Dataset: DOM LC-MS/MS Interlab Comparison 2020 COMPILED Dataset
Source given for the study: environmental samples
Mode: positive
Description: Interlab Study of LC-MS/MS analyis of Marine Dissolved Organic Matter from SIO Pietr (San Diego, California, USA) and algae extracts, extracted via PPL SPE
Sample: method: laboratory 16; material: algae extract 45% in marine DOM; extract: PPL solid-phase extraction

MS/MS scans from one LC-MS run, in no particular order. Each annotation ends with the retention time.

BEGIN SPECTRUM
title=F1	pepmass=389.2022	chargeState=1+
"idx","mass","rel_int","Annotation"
"1","389.2035","0.131","precursor"
"2","286.1386","0.181","C12H20N3O5+"
"3","246.1439","0.152","C10H20N3O4+"
"4","215.1380","0.078","C10H19N2O3+"
"5","215.1019","0.770","C9H15N2O4+"
"6","197.0912","0.224","C9H13N2O3+"
"7","175.1071","0.483","C7H15N2O3+"
"8","170.0799","0.083","C8H12NO3+"
"9","169.0966","0.172","C8H13N2O2+"
"10","155.0808","0.088","C7H11N2O2+"
"11","144.0648","0.133","C6H10NO3+"
"12","143.0810","0.993","C6H11N2O2+"
"13","129.1014","0.091","C6H13N2O+"
"14","116.0701","0.081","C5H10NO2+"
"15","115.0862","0.690","C5H11N2O+"
"16","104.0702","1.000","C4H10NO2+"
"17","102.0547","0.088","C4H8NO2+"
"18","86.0959","0.109","C5H12N+"
"19","84.0803","0.076","C5H10N+"
"20","84.0441","0.204","C4H6NO+"
"21","72.0806","0.121","C4H10N+"
"22","70.0649","0.101","C4H8N+"
END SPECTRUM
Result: C16H29N4O7+; most likely C16H28N4O7 as [M+H]+. No structure assigned. Confidence 0.90. tR 3.0 min.

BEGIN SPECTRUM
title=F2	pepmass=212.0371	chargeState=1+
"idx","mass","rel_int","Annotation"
"1","212.0368","0.540","precursor"
"2","198.0213","1.000","C8H8NO3S+"
"3","194.1530","0.024",""
"4","194.1165","0.024",""
"5","194.0805","0.028",""
"6","186.1054","0.011",""
"7","180.0993","0.015",""
"8","180.0644","0.039",""
"9","180.0106","0.025",""
"10","177.0906","0.013",""
"11","166.0855","0.013",""
"12","152.1060","0.012",""
"13","152.0699","0.033",""
"14","152.0026","0.010",""
"15","138.0903","0.011",""
"16","136.0751","0.013",""
"17","131.0849","0.010",""
"18","127.0315","0.013",""
"19","124.0754","0.017",""
"20","120.0802","0.016",""
"21","84.0804","0.016",""
"22","70.0650","0.017",""
END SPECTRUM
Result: Level 4: C9H9NO3S | [M+H]+. tR 3.1 min.

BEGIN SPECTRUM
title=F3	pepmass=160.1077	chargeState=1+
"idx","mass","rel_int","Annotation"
"1","160.1073","0.506","precursor"
"2","154.9564","0.059",""
"3","153.9551","0.050",""
"4","147.9628","0.122",""
"5","146.9606","0.048",""
"6","136.9453","0.034",""
"7","135.9448","0.039",""
"8","129.9522","0.095",""
"9","128.9503","0.037",""
"10","128.0812","0.065","C5H10N3O+"
"11","125.9604","0.036",""
"12","118.0857","0.096","C5H12NO2+"
"13","101.0592","1.000","C5H9O2+"
"14","100.0752","0.027",""
"15","90.9473","0.044",""
"16","86.0960","0.055","C5H12N+"
"17","86.0596","0.130","C4H8NO+"
"18","85.0644","0.093","C5H9O+"
"19","72.9368","0.026",""
"20","59.0492","0.124","C3H7O+"
"21","56.9349","0.092",""
"22","55.9345","0.152",""
END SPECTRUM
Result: C6H14N3O2+; most likely C6H13N3O2 as [M+H]+. No structure assigned. Likely class: Carboxylic acids and derivatives. Confidence 0.99. tR 2.1 min.
Ranked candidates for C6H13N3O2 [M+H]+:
- Guanidinobutyric acid methyl ester, COC(=O)CCCNC(=N)N, p=0.10
- something else, p=0.90

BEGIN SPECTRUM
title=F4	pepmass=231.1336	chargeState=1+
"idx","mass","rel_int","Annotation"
"1","231.1328","0.115","precursor"
"2","213.1225","0.039","C10H17N2O3+"
"3","213.0682","0.012",""
"4","169.0966","0.013","C8H13N2O2+"
"5","153.1012","0.011","C8H13N2O+"
"6","137.0590","0.015",""
"7","130.0858","1.000","C6H12NO2+"
"8","128.0701","0.025","C6H10NO2+"
"9","86.0961","0.018","C5H12N+"
"10","84.0804","0.016","C5H10N+"
"11","84.0441","0.038","C4H6NO+"
"12","83.0487","0.012",""
"13","81.0331","0.013",""
"14","74.0598","0.271","C3H8NO+"
"15","72.0806","0.019","C4H10N+"
"16","70.0650","0.143","C4H8N+"
"17","60.0444","0.021","C2H6NO+"
"18","56.0496","0.026","C3H6N+"
END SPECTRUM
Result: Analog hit: H-thr-pro-oh | CC(O)C(N)C(=O)N1CCCC1C(=O)O | [M+H]+ | delta +14.0157 | +CH2. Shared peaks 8, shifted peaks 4. That gives C10H18N2O4 ([M+H]+). Suggests one more CH2 (methylated form or homolog). Treat the relationship as a lead only. tR 2.6 min.

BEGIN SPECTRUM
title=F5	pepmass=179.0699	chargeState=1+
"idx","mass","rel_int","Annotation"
"1","179.0677","0.020","precursor"
"2","155.9742","0.013",""
"3","151.0748","0.036",""
"4","147.0435","0.111","C9H7O2+"
"5","137.0592","1.000","C8H9O2+"
"6","121.0277","0.010",""
"7","119.0487","0.191","C8H7O+"
"8","117.0542","0.035",""
"9","109.0644","0.012",""
"10","107.0487","0.011",""
"11","91.0539","0.033",""
"12","59.0492","0.028",""
END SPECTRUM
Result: Composition C10H11O3+; not identified further. Confidence 1.00. tR 3.0 min.

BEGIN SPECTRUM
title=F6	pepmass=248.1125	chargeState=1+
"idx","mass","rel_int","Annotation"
"1","230.1012","0.516","C10H16NO5+"
"2","200.0907","0.075",""
"3","198.0754","0.044",""
"4","170.0806","0.088","C8H12NO3+"
"5","144.0650","0.366","C6H10NO3+"
"6","128.0701","0.047","C6H10NO2+"
"7","126.0545","1.000","C6H8NO2+"
"8","114.0547","0.083","C5H8NO2+"
"9","111.0434","0.040",""
"10","99.0437","0.043","C5H7O2+"
"11","98.0596","0.244","C5H8NO+"
"12","96.0439","0.302","C5H6NO+"
"13","87.0436","0.046",""
"14","86.0596","0.050","C4H8NO+"
"15","84.0440","0.213","C4H6NO+"
"16","80.0490","0.046","C5H6N+"
"17","72.0442","0.059","C3H6NO+"
"18","70.0650","0.067","C4H8N+"
"19","69.0334","0.039","C4H5O+"
"20","68.0494","0.094","C4H6N+"
"21","60.0444","0.045","C2H6NO+"
"22","56.0496","0.049","C3H6N+"
END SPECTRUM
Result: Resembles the [M+H-H2O]+ spectrum of N-Acetyl-D-Mannosamine (CC(=O)NC(C=O)C(O)C(O)C(O)CO, m/z 204.0866); the precursor differs by +C2H4O. 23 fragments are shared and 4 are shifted. That gives C10H18NO6+. The link is tentative. tR 2.3 min.

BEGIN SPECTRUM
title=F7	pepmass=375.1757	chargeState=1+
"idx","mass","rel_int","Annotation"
"1","375.1746","1.000","precursor"
"2","360.1497","0.045",""
"3","342.1413","0.037","C15H22N2O7+•"
"4","331.1490","0.128","C14H23N2O7+"
"5","316.1251","0.061","C13H20N2O7+•"
"6","315.1193","0.030",""
"7","311.1240","0.028","C14H19N2O6+"
"8","310.1150","0.042","C14H18N2O6+•"
"9","285.1078","0.020","C12H17N2O6+"
"10","283.1282","0.024","C13H19N2O5+"
"11","257.1117","0.030","C11H17N2O5+"
"12","256.1042","0.033","C11H16N2O5+•"
"13","245.0898","0.018",""
"14","244.1045","0.042","C10H16N2O5+•"
"15","184.0841","0.021","C8H12N2O3+•"
"16","170.0806","0.024","C8H12NO3+"
"17","128.0700","0.026","C6H10NO2+"
"18","126.0544","0.026","C6H8NO2+"
"19","111.0436","0.020","C6H7O2+"
"20","84.0440","0.049","C4H6NO+"
"21","72.0805","0.022","C4H10N+"
"22","70.0650","0.022","C4H8N+"
END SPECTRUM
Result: C16H27N2O8+; most likely C16H26N2O8 as [M+H]+. No structure assigned. Confidence 0.90. tR 2.5 min.

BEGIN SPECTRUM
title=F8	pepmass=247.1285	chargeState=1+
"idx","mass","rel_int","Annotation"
"1","232.0832","0.045",""
"2","229.1170","0.467","C10H17N2O4+"
"3","215.1014","0.147","C9H15N2O4+"
"4","198.0749","0.047","C9H12NO4+"
"5","187.1066","0.107","C8H15N2O3+"
"6","176.0911","1.000","C7H14NO4+"
"7","169.0963","0.102","C8H13N2O2+"
"8","159.0645","0.075","C7H11O4+"
"9","158.0804","0.096","C7H12NO3+"
"10","155.0807","0.155","C7H11N2O2+"
"11","144.0650","0.421","C6H10NO3+"
"12","127.0382","0.048","C6H7O3+"
"13","120.0805","0.066","C8H10N+"
"14","116.0702","0.480","C5H10NO2+"
"15","104.0702","0.217","C4H10NO2+"
"16","98.0597","0.338","C5H8NO+"
"17","86.0961","0.061","C5H12N+"
"18","84.0441","0.377","C4H6NO+"
"19","71.0490","0.050","C4H7O+"
"20","70.0651","0.049","C4H8N+"
"21","69.0333","0.050","C4H5O+"
"22","56.0496","0.053","C3H6N+"
END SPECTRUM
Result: C10H19N2O5+; most likely C10H18N2O5 as [M+H]+. No structure assigned. Likely class: Carboxylic acids and derivatives. Confidence 0.97. tR 2.9 min.

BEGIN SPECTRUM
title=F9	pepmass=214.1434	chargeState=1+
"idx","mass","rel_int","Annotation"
"1","214.1421","1.000","precursor"
"2","196.1323","0.314","C11H18NO2+"
"3","196.0963","0.065",""
"4","182.1165","0.072","C10H16NO2+"
"5","182.0803","0.057",""
"6","172.0595","0.068",""
"7","164.1063","0.125","C10H14NO+"
"8","155.0701","0.055","C8H11O3+"
"9","154.0855","0.085","C8H12NO2+"
"10","154.0492","0.065",""
"11","140.1065","0.354","C8H14NO+"
"12","140.0701","0.128","C7H10NO2+"
"13","136.0753","0.060","C8H10NO+"
"14","128.0701","0.112","C6H10NO2+"
"15","126.0546","0.080","C6H8NO2+"
"16","122.0960","0.376","C8H12N+"
"17","119.0851","0.117","C9H11+"
"18","105.0695","0.125","C8H9+"
"19","86.0960","0.073","C5H12N+"
"20","84.0804","0.080","C5H10N+"
"21","84.0441","0.106","C4H6NO+"
"22","70.0650","0.074","C4H8N+"
END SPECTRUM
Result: Composition C11H20NO3+; not identified further. Confidence 0.99. tR 2.9 min.

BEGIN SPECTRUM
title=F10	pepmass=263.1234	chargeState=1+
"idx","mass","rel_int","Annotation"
"1","246.1106","0.029",""
"2","245.1139","0.034",""
"3","231.1160","0.022",""
"4","231.0966","0.021",""
"5","226.8926","0.103",""
"6","208.8816","0.033",""
"7","203.1009","0.031",""
"8","194.0917","0.033",""
"9","171.0757","0.060","C7H11N2O3+"
"10","162.0754","1.000","C6H12NO4+"
"11","130.0495","0.039",""
"12","129.0654","0.025",""
"13","126.0545","0.021",""
"14","102.0546","0.559","C4H8NO2+"
"15","88.0389","0.042","C3H6NO2+"
"16","84.0441","0.074","C4H6NO+"
"17","83.0487","0.029",""
"18","74.0598","0.482","C3H8NO+"
"19","70.0649","0.031",""
"20","60.0444","0.031",""
"21","58.0652","0.046","C3H8N+"
"22","56.0496","0.061","C3H6N+"
END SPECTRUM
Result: C10H19N2O6+; most likely C10H18N2O6 as [M+H]+. No structure assigned. Likely class: Carboxylic acids and derivatives. Confidence 0.98. tR 2.4 min.

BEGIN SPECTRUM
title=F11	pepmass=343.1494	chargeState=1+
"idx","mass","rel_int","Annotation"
"1","343.1484","1.000","precursor"
"2","328.1251","0.077","C14H20N2O7+•"
"3","311.1216","0.017",""
"4","310.1148","0.068","C14H18N2O6+•"
"5","297.1434","0.104","C14H21N2O5+"
"6","297.1068","0.101","C13H17N2O6+"
"7","293.1117","0.013","C14H17N2O5+"
"8","284.1363","0.018","C13H20N2O5+•"
"9","283.1276","0.053","C13H19N2O5+"
"10","282.1198","0.069","C13H18N2O5+•"
"11","275.1004","0.011",""
"12","269.1128","0.013","C12H17N2O5+"
"13","265.1169","0.013","C13H17N2O4+"
"14","255.0963","0.061","C11H15N2O5+"
"15","253.1176","0.029","C12H17N2O4+"
"16","251.1004","0.016",""
"17","247.1072","0.017","C13H15N2O3+"
"18","237.0864","0.011","C11H13N2O4+"
"19","219.0758","0.011",""
"20","209.0910","0.010","C10H13N2O3+"
"21","193.0966","0.014","C10H13N2O2+"
"22","138.0543","0.010","C7H8NO2+"
END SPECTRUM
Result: C15H23N2O7+; most likely C15H22N2O7 as [M+H]+. No structure assigned. Likely class: Carboxylic acids and derivatives. Confidence 1.00. tR 2.3 min.

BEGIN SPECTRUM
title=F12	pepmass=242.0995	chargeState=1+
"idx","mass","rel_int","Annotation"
"1","242.0989","1.000","precursor"
"2","236.8776","0.018",""
"3","231.8982","0.028",""
"4","224.1638","0.022",""
"5","224.1261","0.045",""
"6","224.0885","0.024","C9H15NNaO4+"
"7","210.0735","0.015","C8H13NNaO4+"
"8","208.8821","0.016",""
"9","196.1323","0.020",""
"10","182.1163","0.018",""
"11","182.0804","0.019","C9H12NO3+"
"12","168.1011","0.020","C9H14NO2+"
"13","162.0539","0.028",""
"14","144.0645","0.016","C6H10NO3+"
"15","129.1017","0.047",""
"16","112.0749","0.016","C6H10NO+"
"17","98.0594","0.023","C5H8NO+"
"18","86.0962","0.025","C5H12N+"
"19","84.0805","0.030","C5H10N+"
"20","72.0805","0.031","C4H10N+"
"21","70.0650","0.049","C4H8N+"
"22","55.9342","0.017",""
END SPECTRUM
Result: C9H17NNaO5+; most likely C9H17NO5 as [M+Na]+. No structure assigned. Likely class: Organooxygen compounds. This ion alone may not settle the call. Confidence 0.92. tR 2.5 min.

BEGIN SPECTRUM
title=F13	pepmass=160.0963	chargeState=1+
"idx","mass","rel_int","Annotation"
"1","160.0961","0.304","precursor"
"2","154.9563","0.178",""
"3","153.9550","0.167",""
"4","147.9625","0.417",""
"5","146.9606","0.172",""
"6","129.9522","0.295",""
"7","128.0700","0.227","C6H10NO2+"
"8","102.0545","0.250","C4H8NO2+"
"9","101.0592","0.254","C5H9O2+"
"10","100.0752","0.242","C5H10NO+"
"11","98.0596","0.281","C5H8NO+"
"12","90.9472","0.166",""
"13","88.0388","0.172","C3H6NO2+"
"14","86.0596","0.568","C4H8NO+"
"15","84.0440","1.000","C4H6NO+"
"16","83.0487","0.164","C5H7O+"
"17","74.0597","0.319","C3H8NO+"
"18","72.0441","0.257","C3H6NO+"
"19","60.0444","0.165","C2H6NO+"
"20","56.9349","0.303",""
"21","56.0496","0.178","C3H6N+"
"22","55.9345","0.545",""
END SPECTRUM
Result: Composition C7H14NO3+; not identified further. May be an in-source fragment. Confidence 1.00. tR 1.7 min.

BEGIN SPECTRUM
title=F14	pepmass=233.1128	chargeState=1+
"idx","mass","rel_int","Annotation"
"1","215.1028","0.074","C9H15N2O4+"
"2","201.0855","0.053","C8H13N2O4+"
"3","173.0915","0.102","C7H13N2O3+"
"4","169.0478","0.045",""
"5","162.0754","1.000","C6H12NO4+"
"6","141.0650","0.126","C6H9N2O2+"
"7","134.0806","0.051","C5H12NO3+"
"8","128.0703","0.058","C6H10NO2+"
"9","124.0388","0.051","C6H6NO2+"
"10","118.0857","0.183","C5H12NO2+"
"11","116.0701","0.348","C5H10NO2+"
"12","104.0702","0.172","C4H10NO2+"
"13","102.0545","0.869","C4H8NO2+"
"14","99.0439","0.046","C5H7O2+"
"15","98.0596","0.073","C5H8NO+"
"16","88.0389","0.097","C3H6NO2+"
"17","87.0437","0.054","C4H7O2+"
"18","85.0279","0.045","C4H5O2+"
"19","84.0440","0.085","C4H6NO+"
"20","72.0805","0.060","C4H10N+"
"21","70.0285","0.063","C3H4NO+"
"22","60.0444","0.055","C2H6NO+"
END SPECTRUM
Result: C9H17N2O5+; most likely C9H16N2O5 as [M+H]+. No structure assigned. Likely class: Carboxylic acids and derivatives. Confidence 0.94. tR 2.3 min.

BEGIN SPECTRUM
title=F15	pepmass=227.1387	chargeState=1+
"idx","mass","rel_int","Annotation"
"1","227.1378","0.522","precursor"
"2","210.1117","0.022",""
"3","209.1275","0.024",""
"4","195.1115","0.029",""
"5","195.0759","0.052",""
"6","181.0970","0.037",""
"7","177.0656","0.019",""
"8","167.0809","0.050","C8H11N2O2+"
"9","167.0337","0.019",""
"10","138.0546","0.032",""
"11","135.0547","0.024",""
"12","130.0858","0.712","C6H12NO2+"
"13","126.0544","0.019",""
"14","116.0702","0.072","C5H10NO2+"
"15","111.0439","0.020",""
"16","98.0597","0.019",""
"17","93.0696","0.019",""
"18","86.0961","0.025",""
"19","84.0805","0.061","C5H10N+"
"20","84.0441","0.061","C4H6NO+"
"21","72.0805","0.024",""
"22","70.0650","1.000","C4H8N+"
END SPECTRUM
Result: C11H19N2O3+; most likely C11H18N2O3 as [M+H]+. No structure assigned. Likely class: Carboxylic acids and derivatives. Confidence 0.96. tR 2.8 min.

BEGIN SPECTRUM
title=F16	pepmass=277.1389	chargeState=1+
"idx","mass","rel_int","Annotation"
"1","259.1292","0.037",""
"2","259.1060","0.265",""
"3","245.1125","0.040",""
"4","231.1121","0.262",""
"5","217.1169","0.086","C9H17N2O4+"
"6","184.0596","0.078","C8H10NO4+"
"7","176.0911","1.000","C7H14NO4+"
"8","168.0648","0.028",""
"9","159.0644","0.055","C7H11O4+"
"10","158.0807","0.081","C7H12NO3+"
"11","144.0650","0.396","C6H10NO3+"
"12","140.0701","0.032",""
"13","136.0752","0.031",""
"14","116.0702","0.258","C5H10NO2+"
"15","101.0705","0.025",""
"16","86.0961","0.039",""
"17","84.0441","0.235","C4H6NO+"
"18","74.0598","0.401","C3H8NO+"
"19","72.0806","0.029",""
"20","70.0649","0.025",""
"21","58.0653","0.043","C3H8N+"
"22","56.0496","0.062","C3H6N+"
END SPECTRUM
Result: C11H21N2O6+; most likely C11H20N2O6 as [M+H]+. No structure assigned. Likely class: Carboxylic acids and derivatives. Confidence 0.97. tR 2.9 min.
Ranked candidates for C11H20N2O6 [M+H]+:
- COC(=O)CCC(NC(=O)C(N)C(C)O)C(=O)OC (in silico), p=0.13
- something else, p=0.87

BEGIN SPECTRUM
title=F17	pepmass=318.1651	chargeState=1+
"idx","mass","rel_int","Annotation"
"1","301.1390","0.026",""
"2","272.1391","0.017",""
"3","229.1173","0.208","C10H17N2O4+"
"4","211.1070","0.018",""
"5","184.0956","0.027",""
"6","183.1123","0.057","C9H15N2O2+"
"7","175.1071","0.319","C7H15N2O3+"
"8","169.0967","0.020",""
"9","144.0649","0.067","C6H10NO3+"
"10","130.0862","0.017",""
"11","126.0548","0.016",""
"12","116.0702","0.022",""
"13","110.0599","0.014",""
"14","90.0546","0.033",""
"15","86.0960","0.022",""
"16","85.0281","0.016",""
"17","84.0806","0.017",""
"18","84.0440","0.113","C4H6NO+"
"19","72.0807","0.020",""
"20","70.0649","0.024",""
"21","60.0444","0.018",""
"22","58.0652","1.000","C3H8N+"
END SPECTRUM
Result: C13H24N3O6+; most likely C13H23N3O6 as [M+H]+. No structure assigned. Confidence 0.98. tR 2.6 min.

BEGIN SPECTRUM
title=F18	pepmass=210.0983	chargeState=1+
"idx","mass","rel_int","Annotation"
"1","210.0974","1.000","precursor"
"2","204.9381","0.010",""
"3","196.0593","0.008",""
"4","195.0744","0.121","C7H9N5O2+•"
"5","192.1373","0.021",""
"6","192.1005","0.038",""
"7","192.0645","0.020","C8H8N4O2+•"
"8","178.0845","0.008",""
"9","178.0491","0.017",""
"10","165.0308","0.014",""
"11","160.0755","0.008",""
"12","154.0604","0.019","C6H8N3O2+"
"13","150.0897","0.014","C7H10N4+•"
"14","150.0541","0.009",""
"15","147.0632","0.008",""
"16","136.0752","0.007",""
"17","126.0656","0.031","C5H8N3O+"
"18","122.0594","0.011",""
"19","94.0648","0.008","C6H8N+"
"20","84.0805","0.007","C5H10N+"
"21","57.0448","0.008","C2H5N2+"
"22","57.0336","0.008","C3H5O+"
END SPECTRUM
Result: C8H12N5O2+; most likely C8H11N5O2 as [M+H]+. No structure assigned. Confidence 0.94. tR 2.7 min.

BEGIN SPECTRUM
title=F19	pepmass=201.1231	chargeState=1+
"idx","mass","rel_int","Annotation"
"1","201.1215","0.161","precursor"
"2","184.0961","0.022",""
"3","177.9557","0.068",""
"4","169.0946","0.019",""
"5","169.0476","0.018",""
"6","162.9680","0.020",""
"7","156.9823","0.017",""
"8","155.9742","0.079",""
"9","151.0943","0.016",""
"10","141.1017","0.020",""
"11","141.0655","0.020",""
"12","141.0543","0.022",""
"13","132.9584","0.017",""
"14","130.0861","0.022",""
"15","109.0280","0.020",""
"16","95.0489","0.020",""
"17","90.0547","0.041","C3H8NO2+"
"18","86.0961","0.046","C5H12N+"
"19","84.0806","0.032",""
"20","84.0442","0.051","C4H6NO+"
"21","72.0807","0.026",""
"22","70.0650","1.000","C4H8N+"
END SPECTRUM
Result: Composition C9H17N2O3+; not identified further. Confidence 0.99. tR 2.1 min.

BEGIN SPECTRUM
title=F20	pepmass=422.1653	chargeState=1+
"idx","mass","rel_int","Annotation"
"1","204.0859","0.354","C8H14NO5+"
"2","187.0594","0.590","C8H11O5+"
"3","186.0754","0.685","C8H12NO4+"
"4","169.0487","0.088","C8H9O4+"
"5","168.0649","0.313","C8H10NO3+"
"6","159.0645","0.135","C7H11O4+"
"7","155.0332","0.236","C7H7O4+"
"8","144.0650","0.645","C6H10NO3+"
"9","141.0541","0.076","C7H9O3+"
"10","138.0545","1.000","C7H8NO2+"
"11","128.0701","0.058","C6H10NO2+"
"12","127.0385","0.812","C6H7O3+"
"13","126.0545","0.777","C6H8NO2+"
"14","117.0542","0.066","C5H9O3+"
"15","111.0436","0.110","C6H7O2+"
"16","99.0437","0.274","C5H7O2+"
"17","98.0595","0.137","C5H8NO+"
"18","96.0440","0.160","C5H6NO+"
"19","85.0281","0.114","C4H5O2+"
"20","84.0441","0.238","C4H6NO+"
"21","71.0489","0.063","C4H7O+"
"22","60.0444","0.240","C2H6NO+"
END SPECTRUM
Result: Composition C17H28NO11+; not identified further. Likely class: Organooxygen compounds. Confidence 1.00. tR 3.0 min.

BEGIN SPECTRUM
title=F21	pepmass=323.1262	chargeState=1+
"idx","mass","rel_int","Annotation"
"1","323.1243","0.088","precursor"
"2","306.0984","0.015",""
"3","259.1281","0.073","C11H19N2O5+"
"4","246.0781","0.019",""
"5","242.1015","0.040",""
"6","241.1170","0.011",""
"7","237.9079","0.018",""
"8","214.0702","0.011",""
"9","199.1069","0.018",""
"10","182.0807","0.070","C9H12NO3+"
"11","180.0682","0.721","C6H14NO3S+"
"12","163.0417","0.194","C6H11O3S+"
"13","145.0312","0.019",""
"14","144.0650","0.051","C6H10NO3+"
"15","116.0702","0.251","C5H10NO2+"
"16","99.0437","0.011",""
"17","88.0390","1.000","C3H6NO2+"
"18","85.0281","0.012",""
"19","84.0441","0.089","C4H6NO+"
"20","75.0261","0.026",""
"21","60.0444","0.010",""
"22","56.0496","0.120","C3H6N+"
END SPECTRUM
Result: C12H23N2O6S+; most likely C12H22N2O6S as [M+H]+. No structure assigned. Likely class: Carboxylic acids and derivatives. Confidence 0.98. tR 2.0 min.
Ranked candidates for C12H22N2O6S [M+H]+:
- COC(=O)C(N)CCC(=O)NC(CC[S+](C)[O-])C(=O)OC (in silico), p=0.12
- something else, p=0.88
